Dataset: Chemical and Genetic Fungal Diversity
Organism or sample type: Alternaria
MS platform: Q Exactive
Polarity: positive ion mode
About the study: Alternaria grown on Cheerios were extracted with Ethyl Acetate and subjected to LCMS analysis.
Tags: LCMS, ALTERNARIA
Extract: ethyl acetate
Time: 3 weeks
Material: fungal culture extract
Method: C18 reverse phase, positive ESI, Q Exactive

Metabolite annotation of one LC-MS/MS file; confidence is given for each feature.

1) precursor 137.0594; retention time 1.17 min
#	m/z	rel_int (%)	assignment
1	53.0388	22	C4H5+ (loss of C4H4O2)
2	55.0180	7	C3H3O+ (loss of C5H6O)
3	55.0544	3
4	67.0542	16	C5H7+ (loss of C3H2O2)
5	69.0335	3
6	71.0490	13	C4H7O+ (loss of C4H2O)
7	79.0540	18	C6H7+ (loss of C2H2O2)
8	80.0493	3
9	80.0575	3
10	81.0333	21	C5H5O+ (loss of C3H4O)
11	81.0697	40	C6H9+ (loss of C2O2)
12	83.0491	4	C5H7O+ (loss of C3H2O)
13	91.0540	29	C7H7+ (loss of CH2O2)
14	93.0697	9	C7H9+ (loss of CO2)
15	94.0286	12
16	94.0649	4
17	95.0488	14	C6H7O+ (loss of C2H2O)
18	95.0853	19
19	96.0440	3
20	107.0852	3
21	108.0441	6
22	108.0519	2
23	109.0281	100	C6H5O2+ (loss of C2H4)
24	109.0645	38	C7H9O+ (loss of CO)
25	109.1009	10
26	110.0314	5
27	110.0598	8
28	114.9706	13
29	118.0282	2
30	119.0488	23	C8H7O+ (loss of H2O)
31	119.0698	3
32	119.0853	6
33	120.0440	40
34	127.0386	60
35	128.0425	3
36	137.0593	98	precursor
Interpretation: Ion formula C8H9O2+; adduct and structure open.

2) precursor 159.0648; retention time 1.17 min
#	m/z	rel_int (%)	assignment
1	55.9345	12
2	67.0542	29	C5H7+ (loss of C2H4O4)
3	69.0697	9	C5H9+ (loss of C2H2O4)
4	71.0490	30	C4H7O+ (loss of C3H4O3)
5	72.0806	14
6	79.0540	19	C6H7+ (loss of CH4O4)
7	81.0697	100	C6H9+ (loss of CH2O4)
8	83.0489	11	C5H7O+ (loss of C2H4O3)
9	84.0441	7
10	91.0540	8
11	95.0489	39	C6H7O+ (loss of CH2O2 + H2O)
12	95.0853	28
13	97.0646	7	C6H9O+ (loss of CH2O3)
14	99.0438	28	C5H7O2+ (loss of C2H4O2)
15	99.0801	10
16	109.0645	17
17	111.0437	21	C6H7O2+ (loss of CH4O2)
18	112.0211	9
19	113.0295	7
20	113.0593	44	C6H9O2+ (loss of CH2O2)
21	113.9633	24
22	117.0696	10
23	117.9591	8
24	118.0859	9
25	123.0437	75	C7H7O2+ (loss of 2 H2O)
26	125.0022	10
27	128.9504	13
28	131.0852	30
29	131.9739	14
30	140.0421	8
31	141.0542	66	C7H9O3+ (loss of H2O)
32	141.0906	20
33	144.0566	47
34	146.9608	11
35	153.9554	8
36	159.0652	14	precursor
Interpretation: Ion formula C7H11O4+; adduct and structure open.

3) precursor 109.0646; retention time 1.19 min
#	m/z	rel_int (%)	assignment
1	53.0388	13	C4H5+ (loss of C3H4O)
2	65.0386	3	C5H5+ (loss of C2H4O)
3	67.0542	44	C5H7+ (loss of C2H2O)
4	77.9985	4
5	79.0541	42	C6H7+ (loss of CH2O)
6	80.0574	2
7	81.0333	17	C5H5O+ (loss of C2H4)
8	81.0697	72	C6H9+ (loss of CO)
9	82.0730	3
10	86.0061	4
11	87.0038	46
12	91.0540	6	C7H7+ (loss of H2O)
13	94.0411	2
14	96.0090	6
15	107.0489	2
16	109.0645	100	precursor
Interpretation: Ion formula C7H9O+; adduct and structure open. Possibly an in-source product of 1.

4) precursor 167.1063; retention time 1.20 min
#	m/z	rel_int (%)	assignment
1	67.0542	13	C5H7+
2	79.0541	29	C6H7+ (loss of C4H8O2)
3	81.0697	100	C6H9+ (loss of C4H6O2)
4	83.0490	3
5	84.9595	60
6	85.0282	4
7	85.0646	27	C5H9O+ (loss of C5H6O)
8	91.0539	3
9	93.0696	19	C7H9+ (loss of C3H6O2)
10	95.0853	3
11	97.0646	9	C6H9O+ (loss of C4H6O)
12	102.9700	17
13	107.0488	5	C7H7O+ (loss of C3H8O)
14	107.0853	9	C8H11+ (loss of C2H4O2)
15	109.0645	31	C7H9O+ (loss of C3H6O)
16	110.0598	6
17	111.0438	9	C6H7O2+ (loss of C4H8)
18	120.9805	9
19	121.0646	10	C8H9O+ (loss of C2H6O)
20	121.0758	21
21	121.1008	29
22	123.0802	7	C8H11O+ (loss of C2H4O)
23	123.0913	8
24	125.0594	22	C7H9O2+ (loss of C3H6)
25	126.0547	5
26	127.0750	38	C7H11O2+ (loss of C3H4)
27	131.0851	3
28	132.0253	4
29	139.0751	4	C8H11O2+ (loss of C2H4)
30	139.0864	14
31	143.9964	6
32	149.0593	4
33	149.0703	24
34	149.0956	12	C10H13O+ (loss of H2O)
35	150.0543	3
36	167.1051	26	precursor
Interpretation: Ion formula C10H15O2+; adduct and structure open.
Structure candidates for C10H14O2 [M+H]+, most likely first: 20% Nepetalactone, CC1=COC(=O)C2C(C)CCC12; 6% Oxocamphor, CC1(C)C2CCC1(C=O)C(=O)C2; 4% 1,4-Epidioxy-p-mentha-2,8-diene, C=C(C)C12C=CC(C)(CC1)OO2; 3% 4-(4-methylpent-3-enyl)-2H-furan-5-one, CC(C)=CCCC1=CCOC1=O; 67% none of these

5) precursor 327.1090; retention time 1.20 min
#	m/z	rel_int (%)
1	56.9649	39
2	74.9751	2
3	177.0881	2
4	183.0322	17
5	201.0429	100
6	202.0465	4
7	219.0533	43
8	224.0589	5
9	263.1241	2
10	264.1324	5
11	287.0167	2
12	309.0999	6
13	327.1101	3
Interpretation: Not annotated.

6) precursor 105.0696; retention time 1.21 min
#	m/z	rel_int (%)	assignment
1	53.0387	5	C4H5+ (loss of C4H4)
2	58.0653	8
3	65.0386	18	C5H5+ (loss of C3H4)
4	70.0651	2
5	79.0541	21	C6H7+ (loss of C2H2)
6	80.0574	1
7	86.0599	1
8	87.0440	1
9	88.0756	2
10	95.0488	13
11	103.0539	15
12	105.0696	100	precursor
Interpretation: Ion formula C8H9+; adduct and structure open.

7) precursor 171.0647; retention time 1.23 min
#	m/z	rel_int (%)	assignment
1	55.0544	9	C4H7+
2	57.0336	5	C3H5O+
3	67.0542	9	C5H7+
4	68.9970	13	C3HO2+
5	69.0334	5	C4H5O+
6	69.0698	4
7	72.0442	7
8	79.0540	7	C6H7+ (loss of C2H4O4)
9	81.0697	10	C6H9+ (loss of C2H2O4)
10	83.0489	4	C5H7O+ (loss of C3H4O3)
11	83.0853	15	C6H11+ (loss of C2O4)
12	89.0706	11
13	93.0696	18	C7H9+ (loss of CH2O4)
14	95.0489	3
15	97.0645	7	C6H9O+ (loss of C2H2O3)
16	99.0438	8	C5H7O2+ (loss of C3H4O2)
17	101.0231	9	C4H5O3+ (loss of C4H6O)
18	107.0488	3
19	107.0853	8
20	109.0281	3
21	109.0645	5	C7H9O+ (loss of CH2O3)
22	110.0677	3
23	111.0437	16	C6H7O2+ (loss of C2H4O2)
24	111.0801	33
25	125.0231	4	C6H5O3+ (loss of C2H6O)
26	125.0594	66	C7H9O2+ (loss of CH2O2)
27	125.0955	5
28	127.0386	19	C6H7O3+ (loss of C2H4O)
29	129.0179	24	C5H5O4+ (loss of C3H6)
30	129.0906	47
31	148.9766	8
32	153.0183	9
33	153.0542	100	C8H9O3+ (loss of H2O)
34	153.0897	6
35	154.0578	5
36	171.0645	4	precursor
Interpretation: Likely formula C8H10O4 ([M+H]+, ion C8H11O4+).

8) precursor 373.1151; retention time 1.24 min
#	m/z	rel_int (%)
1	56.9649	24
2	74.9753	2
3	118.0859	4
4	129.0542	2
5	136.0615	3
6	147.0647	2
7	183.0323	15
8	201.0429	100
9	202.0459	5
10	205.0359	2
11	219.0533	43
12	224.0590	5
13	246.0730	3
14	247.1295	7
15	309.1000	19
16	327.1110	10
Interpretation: No annotation.

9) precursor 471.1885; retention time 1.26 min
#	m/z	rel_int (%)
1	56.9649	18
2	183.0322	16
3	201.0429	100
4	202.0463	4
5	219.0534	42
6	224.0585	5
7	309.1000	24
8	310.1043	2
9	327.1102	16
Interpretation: Not annotated.

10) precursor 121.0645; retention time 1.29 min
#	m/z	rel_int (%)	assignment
1	53.0388	7	C4H5+ (loss of C4H4O)
2	55.0180	8	C3H3O+ (loss of C5H6)
3	55.0545	3
4	65.0386	10	C5H5+ (loss of C3H4O)
5	67.0541	3	C5H7+ (loss of C3H2O)
6	79.0540	23	C6H7+ (loss of C2H2O)
7	91.0540	32	C7H7+ (loss of CH2O)
8	92.0492	14
9	92.0573	4
10	93.0333	2
11	93.0697	71	C7H9+ (loss of CO)
12	94.0649	23
13	94.0730	3
14	95.0489	18	C6H7O+ (loss of C2H2)
15	103.0540	17	C8H7+ (loss of H2O)
16	105.0332	4	C7H5O+ (loss of CH4)
17	105.0444	3
18	105.0697	12
19	121.0645	100	precursor
Interpretation: Ion formula C8H9O+; adduct and structure open.

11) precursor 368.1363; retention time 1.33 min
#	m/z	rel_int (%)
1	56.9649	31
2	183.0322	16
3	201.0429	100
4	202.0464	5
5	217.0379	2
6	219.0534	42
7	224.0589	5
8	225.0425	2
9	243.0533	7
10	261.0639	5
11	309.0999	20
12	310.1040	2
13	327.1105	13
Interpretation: No annotation.

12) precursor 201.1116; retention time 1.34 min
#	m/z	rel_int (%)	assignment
1	67.0542	10	C5H7+
2	71.0490	4	C4H7O+
3	79.0541	29	C6H7+
4	81.0697	10	C6H9+
5	91.0539	7	C7H7+
6	93.0697	28	C7H9+
7	95.0489	5	C6H7O+
8	95.0853	11	C7H11+
9	97.0282	4
10	97.0646	8	C6H9O+
11	105.0694	4	C8H9+ (loss of C2H8O4)
12	109.0645	5	C7H9O+ (loss of C3H8O3)
13	109.1009	22	C8H13+ (loss of C2H4O4)
14	115.9790	5
15	119.0853	27	C9H11+ (loss of CH6O4)
16	121.0645	9	C8H9O+ (loss of C2H8O3)
17	121.1009	18
18	123.0438	9	C7H7O2+ (loss of C3H10O2)
19	123.0800	10	C8H11O+ (loss of C2H6O3)
20	131.9739	15
21	137.0958	32	C9H13O+ (loss of CH2O2 + H2O)
22	139.1114	5	C9H15O+ (loss of CH2O3)
23	147.0801	28	C10H11O+ (loss of 3 H2O)
24	149.9844	10
25	154.0946	9
26	155.1064	8	C9H15O2+ (loss of CH2O2)
27	157.0492	5	C7H9O4+ (loss of C3H8)
28	158.0525	12
29	159.9687	8
30	165.0906	100	C10H13O2+ (loss of 2 H2O)
31	166.0939	6
32	177.9793	10
33	182.0908	5
34	183.0801	20
35	183.1011	58	C10H15O3+ (loss of H2O)
36	201.1118	41	precursor
Interpretation: Ion formula C10H17O4+; adduct and structure open.
